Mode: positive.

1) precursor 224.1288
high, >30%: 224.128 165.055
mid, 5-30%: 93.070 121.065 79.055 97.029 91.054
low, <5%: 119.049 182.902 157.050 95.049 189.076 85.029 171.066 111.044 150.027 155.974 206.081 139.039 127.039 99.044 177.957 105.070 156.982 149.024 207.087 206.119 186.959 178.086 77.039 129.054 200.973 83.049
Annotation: Ion formula C12H18NO3+; adduct and structure open. (p = 0.99). Eluted at 0.7 min.
Peak assignments: 79.055 C6H7+ | 91.054 C7H7+ | 93.070 C7H9+ | 95.049 C6H7O+ | 97.029 C5H5O2+ | 119.049 C8H7O+ | 121.065 C8H9O+ | 165.055 C9H9O3+ (loss of C3H9N) | 224.128 precursor

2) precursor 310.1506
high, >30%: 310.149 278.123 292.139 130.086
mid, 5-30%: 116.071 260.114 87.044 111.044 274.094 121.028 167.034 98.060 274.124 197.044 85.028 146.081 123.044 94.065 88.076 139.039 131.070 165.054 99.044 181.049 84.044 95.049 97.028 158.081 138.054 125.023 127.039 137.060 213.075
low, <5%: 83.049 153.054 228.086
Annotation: Ion formula C12H24NO8+; adduct and structure open. (p = 0.97). Eluted at 0.7 min.
Peak assignments: 83.049 C5H7O+ | 84.044 C4H6NO+ | 85.028 C4H5O2+ | 87.044 C4H7O2+ | 88.076 C4H10NO+ | 94.065 C6H8N+ | 95.049 C6H7O+ | 97.028 C5H5O2+ | 98.060 C5H8NO+ | 99.044 C5H7O2+ | 111.044 C6H7O2+ | 116.071 C5H10NO2+ | 121.028 C7H5O2+ | 123.044 C7H7O2+ | 125.023 C6H5O3+ | 127.039 C6H7O3+ | 130.086 C6H12NO2+ | 131.070 C6H11O3+ | 137.060 C8H9O2+ | 138.054 C7H8NO2+ | 139.039 C7H7O3+ | 146.081 C6H12NO3+ | 153.054 C8H9O3+ | 158.081 C7H12NO3+ | 165.054 C9H9O3+ | 167.034 C8H7O4+ | 197.044 C9H9O5+ | 213.075 C10H13O5+ (loss of C2H11NO3) | 260.114 C11H18NO6+ (loss of CH6O2) | 278.123 C11H20NO7+ (loss of CH4O) | 292.139 C12H22NO7+ (loss of H2O) | 310.149 precursor

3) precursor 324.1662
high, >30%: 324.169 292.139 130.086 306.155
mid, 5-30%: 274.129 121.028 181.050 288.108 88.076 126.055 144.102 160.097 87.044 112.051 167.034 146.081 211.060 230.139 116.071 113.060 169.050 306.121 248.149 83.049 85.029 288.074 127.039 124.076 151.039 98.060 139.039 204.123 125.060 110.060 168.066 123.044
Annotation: No confident match or formula. Eluted at 0.7 min.

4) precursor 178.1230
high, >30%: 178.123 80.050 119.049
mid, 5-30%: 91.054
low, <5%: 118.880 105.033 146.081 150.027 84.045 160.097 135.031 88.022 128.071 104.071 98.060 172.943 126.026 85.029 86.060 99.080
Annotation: Ion formula C11H16NO+; adduct and structure open. (p = 0.99). Eluted at 0.7 min.
Peak assignments: 80.050 C5H6N+ (loss of C6H10O) | 91.054 C7H7+ (loss of C4H9NO) | 105.033 C7H5O+ (loss of C4H11N) | 119.049 C8H7O+ (loss of C3H9N) | 178.123 precursor

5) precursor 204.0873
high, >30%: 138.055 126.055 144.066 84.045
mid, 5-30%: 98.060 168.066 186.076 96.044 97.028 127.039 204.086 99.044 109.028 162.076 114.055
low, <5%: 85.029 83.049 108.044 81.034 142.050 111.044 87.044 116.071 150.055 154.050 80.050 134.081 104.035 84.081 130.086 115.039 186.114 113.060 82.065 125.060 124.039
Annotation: Ion formula C8H14NO5+; adduct and structure open. Likely class: Organooxygen compounds. Possibly formed in the source. (p = 1.00). Eluted at 0.9 min.
Peak assignments: 84.045 C4H6NO+ | 96.044 C5H6NO+ | 97.028 C5H5O2+ | 98.060 C5H8NO+ | 99.044 C5H7O2+ | 109.028 C6H5O2+ (loss of C2H9NO3) | 114.055 C5H8NO2+ (loss of C3H6O3) | 126.055 C6H8NO2+ (loss of C2H6O3) | 127.039 C6H7O3+ (loss of C2H7NO2) | 138.055 C7H8NO2+ (loss of CH6O3) | 144.066 C6H10NO3+ (loss of C2H4O2) | 162.076 C6H12NO4+ (loss of C2H2O) | 168.066 C8H10NO3+ (loss of 2 H2O) | 186.076 C8H12NO4+ (loss of H2O) | 204.086 precursor

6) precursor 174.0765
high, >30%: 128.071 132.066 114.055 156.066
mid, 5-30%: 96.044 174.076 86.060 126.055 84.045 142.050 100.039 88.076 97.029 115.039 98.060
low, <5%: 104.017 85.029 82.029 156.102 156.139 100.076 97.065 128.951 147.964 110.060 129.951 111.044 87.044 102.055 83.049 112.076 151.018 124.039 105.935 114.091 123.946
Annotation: C7H12NO4+; most likely C7H11NO4 as [M+H]+. No structure assigned. (p = 0.98). Eluted at 0.9 min.
Peak assignments: 84.045 C4H6NO+ (loss of C3H6O3) | 86.060 C4H8NO+ (loss of C3H4O3) | 88.076 C4H10NO+ (loss of C3H2O3) | 96.044 C5H6NO+ (loss of C2H6O3) | 97.029 C5H5O2+ (loss of C2H7NO2) | 98.060 C5H8NO+ (loss of C2H4O3) | 100.039 C4H6NO2+ (loss of C3H6O2) | 114.055 C5H8NO2+ (loss of C2H4O2) | 115.039 C5H7O3+ (loss of C2H5NO) | 126.055 C6H8NO2+ (loss of CH4O2) | 128.071 C6H10NO2+ (loss of CH2O2) | 132.066 C5H10NO3+ (loss of C2H2O) | 142.050 C6H8NO3+ (loss of CH4O) | 156.066 C7H10NO3+ (loss of H2O) | 174.076 precursor

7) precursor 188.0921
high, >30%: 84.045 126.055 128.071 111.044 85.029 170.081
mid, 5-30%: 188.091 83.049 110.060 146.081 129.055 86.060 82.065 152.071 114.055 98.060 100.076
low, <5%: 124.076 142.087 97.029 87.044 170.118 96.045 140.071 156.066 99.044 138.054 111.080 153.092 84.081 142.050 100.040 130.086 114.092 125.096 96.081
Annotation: Ion formula C8H14NO4+; adduct and structure open. Likely class: Organooxygen compounds. (p = 1.00). Eluted at 1.0 min.
Peak assignments: 82.065 C5H8N+ | 83.049 C5H7O+ | 84.045 C4H6NO+ | 85.029 C4H5O2+ | 86.060 C4H8NO+ | 97.029 C5H5O2+ (loss of C3H9NO2) | 98.060 C5H8NO+ (loss of C3H6O3) | 100.076 C5H10NO+ (loss of C3H4O3) | 110.060 C6H8NO+ (loss of C2H6O3) | 111.044 C6H7O2+ (loss of C2H7NO2) | 114.055 C5H8NO2+ (loss of C3H6O2) | 124.076 C7H10NO+ (loss of CH2O2 + H2O) | 126.055 C6H8NO2+ (loss of C2H6O2) | 128.071 C6H10NO2+ (loss of C2H4O2) | 129.055 C6H9O3+ (loss of C2H5NO) | 142.087 C7H12NO2+ (loss of CH2O2) | 146.081 C6H12NO3+ (loss of C2H2O) | 152.071 C8H10NO2+ (loss of 2 H2O) | 170.081 C8H12NO3+ (loss of H2O) | 188.091 precursor

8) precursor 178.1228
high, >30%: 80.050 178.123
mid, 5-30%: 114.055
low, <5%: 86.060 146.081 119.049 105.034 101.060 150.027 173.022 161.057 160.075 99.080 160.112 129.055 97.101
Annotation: Ion formula C11H16NO+; adduct and structure open. (p = 0.99). Eluted at 1.1 min.
Peak assignments: 80.050 C5H6N+ (loss of C6H10O) | 86.060 C4H8NO+ (loss of C7H8) | 178.123 precursor

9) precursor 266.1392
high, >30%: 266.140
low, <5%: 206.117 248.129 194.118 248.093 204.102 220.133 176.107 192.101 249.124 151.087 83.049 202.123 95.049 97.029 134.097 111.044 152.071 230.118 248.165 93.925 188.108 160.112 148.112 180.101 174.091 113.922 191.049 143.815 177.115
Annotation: Ion formula C14H20NO4+; adduct and structure open. (p = 0.98). Eluted at 1.1 min.
Peak assignments: 83.049 C5H7O+ | 95.049 C6H7O+ | 97.029 C5H5O2+ | 111.044 C6H7O2+ | 134.097 C9H12N+ | 148.112 C10H14N+ | 152.071 C8H10NO2+ | 160.112 C11H14N+ | 174.091 C11H12NO+ (loss of C3H8O3) | 176.107 C11H14NO+ (loss of C3H6O3) | 177.115 C11H15NO+• | 180.101 C10H14NO2+ (loss of C4H6O2) | 188.108 C12H14NO+ (loss of C2H6O3) | 192.101 C11H14NO2+ (loss of C3H6O2) | 194.118 C11H16NO2+ (loss of C3H4O2) | 202.123 C13H16NO+ (loss of CH2O2 + H2O) | 204.102 C12H14NO2+ (loss of C2H6O2) | 206.117 C12H16NO2+ (loss of C2H4O2) | 220.133 C13H18NO2+ (loss of CH2O2) | 230.118 C14H16NO2+ (loss of 2 H2O) | 266.140 precursor

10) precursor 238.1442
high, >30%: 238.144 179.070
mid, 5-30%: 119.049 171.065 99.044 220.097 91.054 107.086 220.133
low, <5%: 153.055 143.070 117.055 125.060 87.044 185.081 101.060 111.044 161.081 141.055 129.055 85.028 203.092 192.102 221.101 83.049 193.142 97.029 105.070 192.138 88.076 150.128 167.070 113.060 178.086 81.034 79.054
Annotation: Ion formula C13H20NO3+; adduct and structure open. (p = 1.00). Eluted at 1.1 min.
Peak assignments: 83.049 C5H7O+ | 85.028 C4H5O2+ | 87.044 C4H7O2+ | 91.054 C7H7+ | 99.044 C5H7O2+ | 101.060 C5H9O2+ | 107.086 C8H11+ | 111.044 C6H7O2+ | 117.055 C5H9O3+ | 119.049 C8H7O+ | 125.060 C7H9O2+ | 129.055 C6H9O3+ | 141.055 C7H9O3+ (loss of C6H11N) | 143.070 C7H11O3+ (loss of C6H9N) | 153.055 C8H9O3+ (loss of C5H11N) | 179.070 C10H11O3+ (loss of C3H9N) | 192.102 C11H14NO2+ (loss of C2H6O) | 220.133 C13H18NO2+ (loss of H2O) | 238.144 precursor

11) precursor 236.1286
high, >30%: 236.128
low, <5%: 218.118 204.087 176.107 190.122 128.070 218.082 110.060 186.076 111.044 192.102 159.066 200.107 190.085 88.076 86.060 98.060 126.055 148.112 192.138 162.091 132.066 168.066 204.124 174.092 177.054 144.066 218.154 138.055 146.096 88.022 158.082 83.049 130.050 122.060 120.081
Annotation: Ion formula C13H18NO3+; adduct and structure open. (p = 1.00). Eluted at 1.1 min.
Peak assignments: 83.049 C5H7O+ | 86.060 C4H8NO+ | 88.076 C4H10NO+ | 98.060 C5H8NO+ | 110.060 C6H8NO+ | 111.044 C6H7O2+ | 120.081 C8H10N+ | 122.060 C7H8NO+ | 126.055 C6H8NO2+ | 128.070 C6H10NO2+ | 130.050 C5H8NO3+ | 132.066 C5H10NO3+ | 138.055 C7H8NO2+ (loss of C6H10O) | 144.066 C6H10NO3+ (loss of C7H8) | 146.096 C10H12N+ (loss of C3H6O3) | 148.112 C10H14N+ (loss of C3H4O3) | 158.082 C7H12NO3+ (loss of C6H6) | 162.091 C10H12NO+ (loss of C3H6O2) | 168.066 C8H10NO3+ (loss of C5H8) | 174.092 C11H12NO+ (loss of C2H6O2) | 176.107 C11H14NO+ (loss of C2H4O2) | 177.054 C10H9O3+ (loss of C3H9N) | 190.085 C11H12NO2+ (loss of C2H6O) | 192.102 C11H14NO2+ (loss of C2H4O) | 192.138 C12H18NO+ (loss of CO2) | 200.107 C13H14NO+ (loss of 2 H2O) | 218.118 C13H16NO2+ (loss of H2O) | 236.128 precursor

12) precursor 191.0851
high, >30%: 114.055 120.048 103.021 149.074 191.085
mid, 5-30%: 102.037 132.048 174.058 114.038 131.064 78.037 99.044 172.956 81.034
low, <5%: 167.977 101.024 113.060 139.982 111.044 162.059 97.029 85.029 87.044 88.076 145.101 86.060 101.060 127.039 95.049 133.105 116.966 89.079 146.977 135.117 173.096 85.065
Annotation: C7H15N2O2S+; most likely C7H14N2O2S as [M+H]+. No structure assigned. Likely class: Carboxylic acids and derivatives. (p = 0.89). Eluted at 1.1 min.
Candidates for C7H14N2O2S [M+H]+, with the chance of each: S-[2-(3-aminopropanoylamino)ethyl] ethanethioate, CC(=O)SCCNC(=O)CCN, p=0.38 | CC(=O)NCCC(=O)SCCN (in silico), p=0.04 | none of these, p=0.58
Peak assignments: 78.037 C2H8NS+ | 81.034 C5H5O+ | 99.044 C5H7O2+ (loss of C2H8N2S) | 102.037 C4H8NS+ (loss of C3H7NO2) | 103.021 C4H7OS+ (loss of C3H8N2O) | 114.038 C5H8NS+ (loss of C2H7NO2) | 114.055 C5H8NO2+ (loss of C2H7NS) | 120.048 C4H10NOS+ (loss of C3H5NO) | 131.064 C5H11N2S+ (loss of C2H4O2) | 132.048 C5H10NOS+ (loss of C2H5NO) | 149.074 C5H13N2OS+ (loss of C2H2O) | 174.058 C7H12NO2S+ (loss of NH3) | 191.085 precursor

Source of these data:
Source given for the study: environmental samples
Instrument: Q Exactive
Preparation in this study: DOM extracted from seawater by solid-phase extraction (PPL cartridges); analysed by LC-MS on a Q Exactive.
Extract: solid-phase extraction (PPL)
Method: Q Exactive LC-MS
Setting: coral reef
Material: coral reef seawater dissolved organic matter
Title: DOM - Curacao Coral Reef
